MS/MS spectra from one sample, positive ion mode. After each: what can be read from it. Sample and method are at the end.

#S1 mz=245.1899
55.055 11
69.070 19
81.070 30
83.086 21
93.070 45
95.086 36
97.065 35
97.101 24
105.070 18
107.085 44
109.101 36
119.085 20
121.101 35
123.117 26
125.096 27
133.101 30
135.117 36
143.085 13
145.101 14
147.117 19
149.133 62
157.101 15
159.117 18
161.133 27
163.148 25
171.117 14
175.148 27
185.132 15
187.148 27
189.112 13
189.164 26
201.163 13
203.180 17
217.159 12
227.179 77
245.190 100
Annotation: Ion formula C17H25O+; adduct and structure open. Confidence 1.00. Eluted at 490 s.
Peak formulas, by exact mass: 245.190: precursor | 227.179: C17H23+ loss of H2O | 217.159: C15H21O+ loss of C2H4 | 203.180: C15H23+ loss of C2H2O | 201.163: C15H21+ loss of C2H4O | 189.164: C14H21+ loss of C3H4O | 187.148: C14H19+ loss of C3H6O | 185.132: C14H17+ loss of C3H8O | 175.148: C13H19+ loss of C4H6O | 171.117: C13H15+ loss of C4H10O | 163.148: C12H19+ loss of C5H6O | 161.133: C12H17+ loss of C5H8O | 159.117: C12H15+ loss of C5H10O | 157.101: C12H13+ loss of C5H12O | 149.133: C11H17+ loss of C6H8O | 143.085: C11H11+ | 135.117: C10H15+ | 125.096: C8H13O+ | 123.117: C9H15+ | 119.085: C9H11+ | 109.101: C8H13+ | 107.085: C8H11+ | 105.070: C8H9+ | 97.101: C7H13+ | 97.065: C6H9O+ | 95.086: C7H11+ | 93.070: C7H9+ | 83.086: C6H11+ | 81.070: C6H9+ | 69.070: C5H9+ | 55.055: C4H7+

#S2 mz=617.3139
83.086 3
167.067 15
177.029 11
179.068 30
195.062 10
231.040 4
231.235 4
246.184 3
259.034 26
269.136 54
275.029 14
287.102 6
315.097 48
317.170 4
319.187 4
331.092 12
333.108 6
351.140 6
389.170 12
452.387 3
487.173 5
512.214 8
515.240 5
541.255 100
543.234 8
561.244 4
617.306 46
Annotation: Not annotated. Eluted at 491 s.

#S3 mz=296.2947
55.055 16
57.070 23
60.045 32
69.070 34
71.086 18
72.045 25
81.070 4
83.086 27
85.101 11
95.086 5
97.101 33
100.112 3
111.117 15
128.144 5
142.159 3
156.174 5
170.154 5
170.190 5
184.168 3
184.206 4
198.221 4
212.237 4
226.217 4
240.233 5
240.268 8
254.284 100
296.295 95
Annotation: Ion formula C19H38NO+; adduct and structure open. Confidence 1.00. Eluted at 494 s.
Peak formulas, by exact mass: 296.295: precursor | 254.284: C17H36N+ loss of C2H2O | 240.268: C16H34N+ loss of C3H4O | 240.233: C15H30NO+ loss of C4H8 | 226.217: C14H28NO+ loss of C5H10 | 212.237: C14H30N+ loss of C5H8O | 198.221: C13H28N+ loss of C6H10O | 184.206: C12H26N+ | 170.190: C11H24N+ | 170.154: C10H20NO+ | 156.174: C10H22N+ | 128.144: C8H18N+ | 111.117: C8H15+ | 97.101: C7H13+ | 95.086: C7H11+ | 85.101: C6H13+ | 83.086: C6H11+ | 72.045: C3H6NO+ | 71.086: C5H11+ | 69.070: C5H9+ | 60.045: C2H6NO+ | 57.070: C4H9+ | 55.055: C4H7+

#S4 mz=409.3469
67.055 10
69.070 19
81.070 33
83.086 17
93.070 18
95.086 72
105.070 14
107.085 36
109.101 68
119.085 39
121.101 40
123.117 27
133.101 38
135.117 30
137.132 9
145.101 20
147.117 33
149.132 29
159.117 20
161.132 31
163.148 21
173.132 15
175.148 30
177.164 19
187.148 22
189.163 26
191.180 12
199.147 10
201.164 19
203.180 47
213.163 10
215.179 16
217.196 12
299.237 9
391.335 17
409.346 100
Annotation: Level 3: related to the [M+H-H2O]+ ion of Beta-Boswellic acid, CC1CCC2(C)CCC3(C)C(=CCC4C5(C)CCC(O)C(C)(C(=O)O)C5CCC43C)C2C1C, with -CH2O (-30.0106 Da). That gives C29H45O+. The formula is firmer than the structure. Eluted at 499 s.
Peak formulas, by exact mass: 409.346: precursor | 299.237: C21H31O+ | 217.196: C16H25+ | 215.179: C16H23+ | 203.180: C15H23+ | 201.164: C15H21+ | 191.180: C14H23+ | 189.163: C14H21+ | 187.148: C14H19+ | 177.164: C13H21+ | 175.148: C13H19+ | 173.132: C13H17+ | 163.148: C12H19+ | 161.132: C12H17+ | 159.117: C12H15+ | 149.132: C11H17+ | 137.132: C10H17+ | 135.117: C10H15+ | 123.117: C9H15+ | 119.085: C9H11+ | 109.101: C8H13+ | 107.085: C8H11+ | 105.070: C8H9+ | 95.086: C7H11+ | 93.070: C7H9+ | 83.086: C6H11+ | 81.070: C6H9+ | 69.070: C5H9+ | 67.055: C5H7+

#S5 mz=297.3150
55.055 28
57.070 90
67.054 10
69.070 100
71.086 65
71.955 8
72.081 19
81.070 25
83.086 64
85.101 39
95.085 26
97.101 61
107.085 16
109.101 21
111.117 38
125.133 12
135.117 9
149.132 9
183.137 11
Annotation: Ion formula C20H41O+; adduct and structure open. Confidence 1.00. Eluted at 503 s.
Peak formulas, by exact mass: 125.133: C9H17+ | 111.117: C8H15+ | 109.101: C8H13+ | 97.101: C7H13+ | 95.085: C7H11+ | 85.101: C6H13+ | 83.086: C6H11+ | 81.070: C6H9+ | 71.086: C5H11+ | 69.070: C5H9+ | 67.054: C5H7+ | 57.070: C4H9+ | 55.055: C4H7+
Structure candidates for C20H40O [M+H]+, most likely first: phytol, CC(=CCO)CCCC(C)CCCC(C)CCCC(C)C (0.30) | something else (0.70)

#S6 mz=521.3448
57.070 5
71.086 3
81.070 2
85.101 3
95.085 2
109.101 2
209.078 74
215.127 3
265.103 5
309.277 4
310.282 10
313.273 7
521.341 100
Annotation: No confident match or formula. Eluted at 503 s.

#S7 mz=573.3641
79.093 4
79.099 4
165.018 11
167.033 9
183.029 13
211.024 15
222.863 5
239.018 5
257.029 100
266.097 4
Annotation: No confident match or formula. Eluted at 519 s.

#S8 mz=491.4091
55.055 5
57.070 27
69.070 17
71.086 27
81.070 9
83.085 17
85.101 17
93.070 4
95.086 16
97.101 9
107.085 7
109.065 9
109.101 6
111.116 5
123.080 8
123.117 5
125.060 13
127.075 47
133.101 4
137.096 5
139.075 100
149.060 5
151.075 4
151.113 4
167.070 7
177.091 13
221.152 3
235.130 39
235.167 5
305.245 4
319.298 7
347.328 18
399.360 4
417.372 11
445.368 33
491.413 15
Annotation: Ion formula C31H55O4+; adduct and structure open. Confidence 0.96. Eluted at 551 s.
Peak formulas, by exact mass: 491.413: precursor | 445.368: C29H49O3+ loss of C2H6O | 417.372: C28H49O2+ loss of C3H6O2 | 319.298: C22H39O+ | 177.091: C11H13O2+ | 167.070: C9H11O3+ | 151.075: C9H11O2+ | 149.060: C9H9O2+ | 139.075: C8H11O2+ | 137.096: C9H13O+ | 127.075: C7H11O2+ | 125.060: C7H9O2+ | 123.117: C9H15+ | 123.080: C8H11O+ | 111.116: C8H15+ | 109.101: C8H13+ | 109.065: C7H9O+ | 107.085: C8H11+ | 97.101: C7H13+ | 95.086: C7H11+ | 93.070: C7H9+ | 85.101: C6H13+ | 83.085: C6H11+ | 81.070: C6H9+ | 71.086: C5H11+ | 69.070: C5H9+ | 57.070: C4H9+ | 55.055: C4H7+

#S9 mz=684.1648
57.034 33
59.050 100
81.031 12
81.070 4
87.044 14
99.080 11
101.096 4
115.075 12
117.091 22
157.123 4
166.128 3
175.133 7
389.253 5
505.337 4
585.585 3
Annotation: C22H38NO21S+ fits the precursor and fragments; [M+H]+ of C22H37NO21S. Structure not assigned. Eluted at 702 s.
Peak formulas, by exact mass: 175.133: C9H19O3+ | 157.123: C9H17O2+ | 117.091: C6H13O2+ | 115.075: C6H11O2+ | 99.080: C6H11O+ | 87.044: C4H7O2+ | 81.070: C6H9+ | 59.050: C3H7O+ | 57.034: C3H5O+

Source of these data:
Source given for the study: environmental samples
MS platform: Q Exactive
This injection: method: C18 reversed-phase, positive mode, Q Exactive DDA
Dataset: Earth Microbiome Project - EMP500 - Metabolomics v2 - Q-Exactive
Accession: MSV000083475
